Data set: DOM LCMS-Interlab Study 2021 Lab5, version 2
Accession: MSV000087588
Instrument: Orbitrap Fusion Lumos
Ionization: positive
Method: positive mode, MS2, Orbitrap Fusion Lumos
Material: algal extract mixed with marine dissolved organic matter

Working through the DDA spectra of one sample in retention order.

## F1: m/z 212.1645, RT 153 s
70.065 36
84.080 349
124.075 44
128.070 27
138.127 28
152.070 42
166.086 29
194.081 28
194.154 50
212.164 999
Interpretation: Ion formula C12H22NO2+; adduct and structure open. Confidence 0.99.
Peak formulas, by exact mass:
212.164: precursor
194.154: C12H20NO+ (H2O lost)
138.127: C9H16N+ (C3H6O2 lost)
128.070: C6H10NO2+ (C6H12 lost)
124.075: C7H10NO+ (C5H12O lost)
84.080: C5H10N+
70.065: C4H8N+

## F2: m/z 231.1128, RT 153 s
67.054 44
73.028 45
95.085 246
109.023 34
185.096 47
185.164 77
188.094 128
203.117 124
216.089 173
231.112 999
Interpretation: Ion formula C13H15N2O2+; adduct and structure open. Confidence 0.99.
Peak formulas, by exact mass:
231.112: precursor
216.089: C12H12N2O2+•
203.117: C12H15N2O+ (CO lost)
188.094: C11H12N2O+•
95.085: C7H11+
73.028: C3H5O2+
67.054: C5H7+

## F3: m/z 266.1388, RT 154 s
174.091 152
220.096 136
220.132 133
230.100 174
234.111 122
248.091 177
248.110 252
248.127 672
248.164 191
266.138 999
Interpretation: Ion formula C14H20NO4+; adduct and structure open. Confidence 0.97.
Peak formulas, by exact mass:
266.138: precursor
248.127: C14H18NO3+ (H2O lost)
234.111: C13H16NO3+ (CH4O lost)
220.132: C13H18NO2+ (CH2O2 lost)
220.096: C12H14NO3+ (C2H6O lost)
174.091: C11H12NO+ (C3H8O3 lost)

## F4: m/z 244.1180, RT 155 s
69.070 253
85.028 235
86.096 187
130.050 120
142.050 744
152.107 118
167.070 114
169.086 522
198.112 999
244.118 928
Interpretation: C11H18NO5+; most likely C11H17NO5 as [M+H]+. No structure assigned. Likely class: Carboxylic acids and derivatives. Confidence 0.82.
Peak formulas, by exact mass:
244.118: precursor
198.112: C10H16NO3+ (CH2O2 lost)
169.086: C9H13O3+ (C2H5NO2 lost)
167.070: C9H11O3+ (C2H7NO2 lost)
152.107: C9H14NO+ (C2H4O4 lost)
142.050: C6H8NO3+
130.050: C5H8NO3+
86.096: C5H12N+
85.028: C4H5O2+
69.070: C5H9+
Ranked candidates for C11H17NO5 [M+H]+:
0.37 CC(C)CC(C(=O)O)N1CC(C(=O)O)CC1=O
0.05 CCC(C)C(C(=O)O)N1CC(C(=O)O)CC1=O
0.58 not listed

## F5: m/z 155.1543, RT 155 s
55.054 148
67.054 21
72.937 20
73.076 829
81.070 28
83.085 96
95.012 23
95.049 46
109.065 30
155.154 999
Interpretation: Ion formula C9H19N2+; adduct and structure open. Confidence 0.99.
Peak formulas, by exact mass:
155.154: precursor
83.085: C6H11+ (C3H8N2 lost)
73.076: C3H9N2+ (C6H10 lost)
55.054: C4H7+

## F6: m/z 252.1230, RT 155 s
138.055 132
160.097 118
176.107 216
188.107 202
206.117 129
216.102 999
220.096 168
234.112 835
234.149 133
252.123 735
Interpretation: Ion formula C13H18NO4+; adduct and structure open. Confidence 1.00.
Peak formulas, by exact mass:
252.123: precursor
234.112: C13H16NO3+ (H2O lost)
220.096: C12H14NO3+ (CH4O lost)
216.102: C13H14NO2+ (2 H2O lost)
206.117: C12H16NO2+ (CH2O2 lost)
188.107: C12H14NO+ (CH2O2 + H2O lost)
176.107: C11H14NO+ (C2H4O3 lost)
160.097: C7H14NO3+ (C6H4O lost)
138.055: C7H8NO2+

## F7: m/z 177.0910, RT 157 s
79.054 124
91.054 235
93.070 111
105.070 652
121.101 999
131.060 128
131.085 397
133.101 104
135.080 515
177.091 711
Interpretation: Ion formula C11H13O2+; adduct and structure open. Possibly formed in the source. Confidence 0.98.
Peak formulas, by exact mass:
177.091: precursor
135.080: C9H11O+ (C2H2O lost)
133.101: C10H13+ (CO2 lost)
131.085: C10H11+ (CH2O2 lost)
121.101: C9H13+ (C2O2 lost)
105.070: C8H9+ (C3H4O2 lost)
93.070: C7H9+ (C4H4O2 lost)
91.054: C7H7+ (C4H6O2 lost)
79.054: C6H7+ (C5H6O2 lost)

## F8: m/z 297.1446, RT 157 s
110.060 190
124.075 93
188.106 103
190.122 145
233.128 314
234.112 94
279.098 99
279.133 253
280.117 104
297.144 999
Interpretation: Ion formula C14H21N2O5+; adduct and structure open. Confidence 0.99.
Peak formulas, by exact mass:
297.144: precursor
280.117: C14H18NO5+ (NH3 lost)
279.133: C14H19N2O4+ (H2O lost)
234.112: C13H16NO3+ (CH5NO2 lost)
233.128: C13H17N2O2+ (CH2O2 + H2O lost)
190.122: C12H16NO+
188.106: C12H14NO+
124.075: C7H10NO+
110.060: C6H8NO+

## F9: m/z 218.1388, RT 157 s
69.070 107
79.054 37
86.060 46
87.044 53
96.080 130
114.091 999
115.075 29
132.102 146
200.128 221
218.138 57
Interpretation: Ion formula C10H20NO4+; adduct and structure open. Confidence 1.00.
Peak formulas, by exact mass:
218.138: precursor
200.128: C10H18NO3+ (H2O lost)
132.102: C6H14NO2+ (C4H6O2 lost)
114.091: C6H12NO+
96.080: C6H10N+
87.044: C4H7O2+
86.060: C4H8NO+
69.070: C5H9+

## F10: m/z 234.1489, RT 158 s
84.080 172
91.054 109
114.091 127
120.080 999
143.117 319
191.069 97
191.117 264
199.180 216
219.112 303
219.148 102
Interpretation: Ion formula C14H20NO2+; adduct and structure open. Confidence 0.99.
Peak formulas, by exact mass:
120.080: C8H10N+
114.091: C6H12NO+
91.054: C7H7+
84.080: C5H10N+

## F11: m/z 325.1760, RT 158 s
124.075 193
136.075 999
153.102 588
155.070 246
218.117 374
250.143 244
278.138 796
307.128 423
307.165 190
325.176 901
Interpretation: Ion formula C16H25N2O5+; adduct and structure open. Confidence 0.98.
Peak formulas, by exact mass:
325.176: precursor
307.165: C16H23N2O4+ (H2O lost)
278.138: C15H20NO4+ (CH5NO lost)
250.143: C14H20NO3+ (C2H5NO2 lost)
218.117: C13H16NO2+
155.070: C8H11O3+
153.102: C8H13N2O+
136.075: C8H10NO+
124.075: C7H10NO+

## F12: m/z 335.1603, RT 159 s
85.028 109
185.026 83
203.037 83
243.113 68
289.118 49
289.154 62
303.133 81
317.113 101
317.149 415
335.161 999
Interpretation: Ion formula probably C17H23N2O5+. Confidence 0.88.
Peak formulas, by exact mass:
335.161: precursor
317.149: C17H21N2O4+ (H2O lost)
303.133: C16H19N2O4+ (CH4O lost)
289.154: C16H21N2O3+ (CH2O2 lost)
289.118: C15H17N2O4+ (C2H6O lost)
243.113: C14H15N2O2+ (C3H8O3 lost)
85.028: C4H5O2+

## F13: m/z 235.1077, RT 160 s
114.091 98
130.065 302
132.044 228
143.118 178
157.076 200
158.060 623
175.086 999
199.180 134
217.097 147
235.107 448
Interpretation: Ion formula C12H15N2O3+; adduct and structure open. Confidence 1.00.
Peak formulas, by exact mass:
235.107: precursor
217.097: C12H13N2O2+ (H2O lost)
175.086: C10H11N2O+ (C2H4O2 lost)
158.060: C10H8NO+ (C2H7NO2 lost)
157.076: C10H9N2+ (C2H6O3 lost)
132.044: C8H6NO+
130.065: C9H8N+
114.091: C6H12NO+

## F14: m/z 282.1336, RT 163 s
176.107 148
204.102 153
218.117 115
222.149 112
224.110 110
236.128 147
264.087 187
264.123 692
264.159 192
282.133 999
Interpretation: C14H20NO5+; most likely C14H19NO5 as [M+H]+. No structure assigned. Confidence 0.91.
Peak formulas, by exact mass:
282.133: precursor
264.123: C14H18NO4+ (H2O lost)
236.128: C13H18NO3+ (CH2O2 lost)
218.117: C13H16NO2+ (CH2O2 + H2O lost)
204.102: C12H14NO2+ (C2H6O3 lost)
176.107: C11H14NO+

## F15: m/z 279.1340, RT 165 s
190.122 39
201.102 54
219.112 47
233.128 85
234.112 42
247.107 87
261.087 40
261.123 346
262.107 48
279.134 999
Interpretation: Ion formula probably C14H19N2O4+. Confidence 0.90.
Peak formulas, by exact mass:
279.134: precursor
262.107: C14H16NO4+ (NH3 lost)
261.123: C14H17N2O3+ (H2O lost)
247.107: C13H15N2O3+ (CH4O lost)
234.112: C13H16NO3+ (CH3NO lost)
233.128: C13H17N2O2+ (CH2O2 lost)
219.112: C12H15N2O2+ (C2H4O2 lost)
201.102: C12H13N2O+ (C2H6O3 lost)
190.122: C12H16NO+ (C2H3NO3 lost)

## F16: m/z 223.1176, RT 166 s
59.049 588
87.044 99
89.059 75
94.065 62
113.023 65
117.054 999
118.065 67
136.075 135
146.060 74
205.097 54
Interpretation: C9H19O6+; most likely C9H18O6 as [M+H]+. No structure assigned. Confidence 0.99.
Peak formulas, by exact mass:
117.054: C5H9O3+
113.023: C5H5O3+
89.059: C4H9O2+
87.044: C4H7O2+
59.049: C3H7O+

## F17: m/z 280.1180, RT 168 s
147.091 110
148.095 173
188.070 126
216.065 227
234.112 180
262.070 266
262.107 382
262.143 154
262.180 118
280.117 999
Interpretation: Ion formula C14H18NO5+; adduct and structure open. Confidence 0.99.
Peak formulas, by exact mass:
280.117: precursor
262.107: C14H16NO4+ (H2O lost)
234.112: C13H16NO3+ (CH2O2 lost)
216.065: C12H10NO3+ (C2H8O2 lost)
188.070: C11H10NO2+ (C3H8O3 lost)

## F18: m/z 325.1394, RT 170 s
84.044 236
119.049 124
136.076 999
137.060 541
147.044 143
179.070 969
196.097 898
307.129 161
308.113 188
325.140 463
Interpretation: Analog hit: Glutamyltyrosine | NC(CCC(=O)NC(Cc1ccc(O)cc1)C(=O)O)C(=O)O | [M+H]+ | delta +14.0157 | +CH2. 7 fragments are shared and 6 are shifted. So [M+H]+ of C15H20N2O6. Reads as one more CH2 (methylated form or homolog). The scaffold is a hypothesis.
Peak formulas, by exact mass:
325.140: precursor
308.113: C15H18NO6+ (NH3 lost)
307.129: C15H19N2O5+ (H2O lost)
196.097: C10H14NO3+
179.070: C10H11O3+
147.044: C9H7O2+
137.060: C8H9O2+
136.076: C8H10NO+
119.049: C8H7O+
84.044: C4H6NO+

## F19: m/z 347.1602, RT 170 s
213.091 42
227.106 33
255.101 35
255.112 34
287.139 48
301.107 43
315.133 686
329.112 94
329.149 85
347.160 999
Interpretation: Ion formula C18H23N2O5+; adduct and structure open. Confidence 0.99.
Peak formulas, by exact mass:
347.160: precursor
329.149: C18H21N2O4+ (H2O lost)
315.133: C17H19N2O4+ (CH4O lost)
301.107: C17H17O5+ (CH6N2 lost)
287.139: C16H19N2O3+ (C2H4O2 lost)
255.112: C15H15N2O2+ (C3H8O3 lost)
255.101: C16H15O3+ (C2H8N2O2 lost)
227.106: C15H15O2+
213.091: C14H13O2+

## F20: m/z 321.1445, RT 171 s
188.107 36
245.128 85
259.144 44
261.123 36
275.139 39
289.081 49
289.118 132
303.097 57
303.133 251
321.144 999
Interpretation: Ion formula C16H21N2O5+; adduct and structure open. Confidence 0.94.
Peak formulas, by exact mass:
321.144: precursor
303.133: C16H19N2O4+ (H2O lost)
289.118: C15H17N2O4+ (CH4O lost)
275.139: C15H19N2O3+ (CH2O2 lost)
261.123: C14H17N2O3+ (C2H4O2 lost)
259.144: C15H19N2O2+ (CH2O3 lost)
245.128: C14H17N2O2+ (C2H4O3 lost)
188.107: C12H14NO+
